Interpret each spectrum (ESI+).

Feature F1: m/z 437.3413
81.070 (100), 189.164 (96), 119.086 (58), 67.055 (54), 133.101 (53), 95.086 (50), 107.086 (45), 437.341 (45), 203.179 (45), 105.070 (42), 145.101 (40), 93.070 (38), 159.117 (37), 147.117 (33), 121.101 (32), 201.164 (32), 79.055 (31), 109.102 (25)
The ion is C30H45O2+. Likely class: Prenol lipids. Energy setting: 27.5.
Fragment ions: 67.055: C5H7+ | 79.055: C6H7+ | 81.070: C6H9+ | 93.070: C7H9+ | 95.086: C7H11+ | 105.070: C8H9+ | 107.086: C8H11+ | 109.102: C8H13+ | 119.086: C9H11+ | 121.101: C9H13+ | 133.101: C10H13+ | 145.101: C11H13+ | 147.117: C11H15+ | 159.117: C12H15+ | 189.164: C14H21+ | 201.164: C15H21+ | 203.179: C15H23+ | 437.341: precursor

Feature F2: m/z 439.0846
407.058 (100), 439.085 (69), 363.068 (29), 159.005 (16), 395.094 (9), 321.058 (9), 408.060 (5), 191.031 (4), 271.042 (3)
Likely formula C17H20O12 ([M+Na]+, ion C17H20NaO12+). Likely class: Organooxygen compounds. Energy setting: 27.5.
Possible structures for C17H20O12 [M+Na]+ (probability): COC(=O)c1c(O)cccc1OC1OC(COC(=O)CC(=O)O)C(O)C(O)C1O (in silico): 8% | COC(=O)c1ccc(OC2OC(COC(=O)CC(=O)O)C(O)C(O)C2O)cc1O (in silico): 3% | other: 89%
Fragment ions: 159.005: C7H4NaO3+ | 321.058: C13H14NaO8+ | 363.068: C15H16NaO9+ | 407.058: C16H16NaO11+ | 439.085: precursor

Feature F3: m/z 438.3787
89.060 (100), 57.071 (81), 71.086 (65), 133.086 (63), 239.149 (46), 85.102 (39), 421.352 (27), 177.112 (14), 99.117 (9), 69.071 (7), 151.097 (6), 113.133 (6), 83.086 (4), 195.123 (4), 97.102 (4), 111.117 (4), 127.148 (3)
Likely formula C23H48O6 ([M+NH4]+, ion C23H52NO6+). Likely class: Organooxygen compounds. Energy setting: 27.5.
Possible structures for C23H48O6 [M+NH4]+ (probability): 2-[2-[2-[2-(2-tridecoxyethoxy)ethoxy]ethoxy]ethoxy]ethanol, CCCCCCCCCCCCCOCCOCCOCCOCCOCCO: 30% | other: 70%
Fragment ions: 57.071: C4H9+ | 69.071: C5H9+ | 71.086: C5H11+ | 85.102: C6H13+ | 99.117: C7H15+ | 113.133: C8H17+ | 151.097: C6H15O4+ | 239.149: C10H23O6+ | 421.352: C23H49O6+

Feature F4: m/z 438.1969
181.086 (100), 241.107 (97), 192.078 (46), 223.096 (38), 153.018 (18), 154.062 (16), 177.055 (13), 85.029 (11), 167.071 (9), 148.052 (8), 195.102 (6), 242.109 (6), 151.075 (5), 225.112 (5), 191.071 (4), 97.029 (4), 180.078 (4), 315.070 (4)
Likely formula C18H28O11 ([M+NH4]+, ion C18H32NO11+). Energy setting: 27.5.
Fragment ions: 85.029: C4H5O2+ | 97.029: C5H5O2+ | 151.075: C9H11O2+ | 153.018: C7H5O4+ | 154.062: C8H10O3+• | 167.071: C9H11O3+ | 177.055: C10H9O3+ | 181.086: C10H13O3+ | 191.071: C11H11O3+ | 192.078: C11H12O3+• | 195.102: C11H15O3+ | 223.096: C12H15O4+ | 225.112: C12H17O4+ | 241.107: C12H17O5+

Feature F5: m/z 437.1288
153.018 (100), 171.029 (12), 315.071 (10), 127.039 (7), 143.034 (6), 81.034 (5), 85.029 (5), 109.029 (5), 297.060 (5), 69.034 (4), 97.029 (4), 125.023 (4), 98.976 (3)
Formula only (level 4): C17H24O13, [M+H]+. Energy setting: 27.5.
Fragment ions: 81.034: C5H5O+ | 85.029: C4H5O2+ | 109.029: C6H5O2+ | 127.039: C6H7O3+ | 143.034: C6H7O4+ | 153.018: C7H5O4+ | 171.029: C7H7O5+ | 315.071: C13H15O9+

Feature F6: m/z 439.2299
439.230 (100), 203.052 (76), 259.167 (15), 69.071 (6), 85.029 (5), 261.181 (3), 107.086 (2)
Likely formula C21H36O8 ([M+Na]+, ion C21H36NaO8+). Likely class: Prenol lipids. Energy setting: 27.5.
Fragment ions: 69.071: C5H9+ | 85.029: C4H5O2+ | 203.052: C6H12NaO6+ | 259.167: C15H24NaO2+ | 439.230: precursor

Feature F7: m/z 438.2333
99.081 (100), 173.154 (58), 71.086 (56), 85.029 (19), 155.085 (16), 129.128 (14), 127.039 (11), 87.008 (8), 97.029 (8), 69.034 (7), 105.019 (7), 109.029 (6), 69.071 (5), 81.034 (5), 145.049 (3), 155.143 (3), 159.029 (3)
Likely formula C19H32O10 ([M+NH4]+, ion C19H36NO10+). Energy setting: 27.5.
Fragment ions: 69.034: C4H5O+ | 69.071: C5H9+ | 71.086: C5H11+ | 81.034: C5H5O+ | 85.029: C4H5O2+ | 87.008: C3H3O3+ | 97.029: C5H5O2+ | 99.081: C6H11O+ | 105.019: C3H5O4+ | 109.029: C6H5O2+ | 127.039: C6H7O3+ | 129.128: C8H17O+ | 155.085: C12H11+ | 173.154: C10H21O2+

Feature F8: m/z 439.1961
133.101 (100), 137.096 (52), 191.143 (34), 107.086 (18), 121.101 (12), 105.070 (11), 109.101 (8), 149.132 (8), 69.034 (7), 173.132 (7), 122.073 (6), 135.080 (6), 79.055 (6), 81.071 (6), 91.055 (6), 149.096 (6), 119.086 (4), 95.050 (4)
The ion is C22H31O9+. Energy setting: 27.5.
Fragment ions: 69.034: C4H5O+ | 79.055: C6H7+ | 81.071: C6H9+ | 91.055: C7H7+ | 95.050: C6H7O+ | 105.070: C8H9+ | 107.086: C8H11+ | 109.101: C8H13+ | 119.086: C9H11+ | 121.101: C9H13+ | 133.101: C10H13+ | 135.080: C9H11O+ | 137.096: C9H13O+ | 149.096: C10H13O+ | 149.132: C11H17+ | 173.132: C13H17+ | 191.143: C13H19O+

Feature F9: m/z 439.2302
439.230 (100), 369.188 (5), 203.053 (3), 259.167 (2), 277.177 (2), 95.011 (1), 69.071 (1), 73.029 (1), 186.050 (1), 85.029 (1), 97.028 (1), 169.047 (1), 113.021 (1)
Likely formula C21H36O8 ([M+Na]+, ion C21H36NaO8+). Likely class: Prenol lipids. Energy setting: 27.5.
Fragment ions: 69.071: C5H9+ | 73.029: C3H5O2+ | 85.029: C4H5O2+ | 95.011: C3H4NaO2+ | 97.028: C5H5O2+ | 113.021: C3H6NaO3+ | 169.047: C6H10NaO4+ | 203.053: C6H12NaO6+ | 259.167: C15H24NaO2+ | 277.177: C15H26NaO3+ | 369.188: C17H30NaO7+ | 439.230: precursor

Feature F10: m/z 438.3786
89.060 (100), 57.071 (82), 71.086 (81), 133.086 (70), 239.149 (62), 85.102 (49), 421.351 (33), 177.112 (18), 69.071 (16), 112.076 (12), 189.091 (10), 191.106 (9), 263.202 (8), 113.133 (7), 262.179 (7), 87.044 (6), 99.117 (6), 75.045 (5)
Likely formula C23H48O6 ([M+NH4]+, ion C23H52NO6+). Likely class: Organooxygen compounds. Energy setting: 27.5.
Possible structures for C23H48O6 [M+NH4]+ (probability): 2-[2-[2-[2-(2-tridecoxyethoxy)ethoxy]ethoxy]ethoxy]ethanol, CCCCCCCCCCCCCOCCOCCOCCOCCOCCO: 30% | other: 70%
Fragment ions: 57.071: C4H9+ | 69.071: C5H9+ | 71.086: C5H11+ | 75.045: C3H7O2+ | 85.102: C6H13+ | 87.044: C4H7O2+ | 99.117: C7H15+ | 113.133: C8H17+ | 239.149: C10H23O6+

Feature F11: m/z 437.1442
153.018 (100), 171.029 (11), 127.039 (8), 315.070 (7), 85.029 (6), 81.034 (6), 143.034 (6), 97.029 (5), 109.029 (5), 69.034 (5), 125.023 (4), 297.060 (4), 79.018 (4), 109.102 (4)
The ion is C21H25O10+. Energy setting: 27.5.
Fragment ions: 69.034: C4H5O+ | 79.018: C5H3O+ | 81.034: C5H5O+ | 85.029: C4H5O2+ | 97.029: C5H5O2+ | 109.029: C6H5O2+ | 125.023: C6H5O3+ | 127.039: C6H7O3+ | 143.034: C6H7O4+ | 153.018: C7H5O4+ | 171.029: C7H7O5+ | 297.060: C13H13O8+ | 315.070: C13H15O9+

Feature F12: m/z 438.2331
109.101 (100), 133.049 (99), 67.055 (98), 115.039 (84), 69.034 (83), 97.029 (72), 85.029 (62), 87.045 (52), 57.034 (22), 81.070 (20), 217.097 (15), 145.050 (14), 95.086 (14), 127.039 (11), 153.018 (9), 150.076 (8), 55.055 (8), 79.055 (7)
Likely formula C19H32O10 ([M+NH4]+, ion C19H36NO10+). Likely class: Fatty Acyls. Energy setting: 27.5.
Possible structures for C19H32O10 [M+NH4]+ (probability): C=CC(CCC=CC)OC1OC(COC2OCC(O)C(O)C2O)C(O)C(O)C1O (in silico): 13% | other: 87%
Fragment ions: 55.055: C4H7+ | 57.034: C3H5O+ | 67.055: C5H7+ | 69.034: C4H5O+ | 79.055: C6H7+ | 81.070: C6H9+ | 85.029: C4H5O2+ | 87.045: C4H7O2+ | 95.086: C7H11+ | 97.029: C5H5O2+ | 109.101: C8H13+ | 115.039: C5H7O3+ | 127.039: C6H7O3+ | 133.049: C5H9O4+ | 145.050: C6H9O4+ | 150.076: C5H12NO4+ | 153.018: C7H5O4+

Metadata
Organism listed for the study: Stachyurus yunnanensis
Instrument: Q Exactive
Title: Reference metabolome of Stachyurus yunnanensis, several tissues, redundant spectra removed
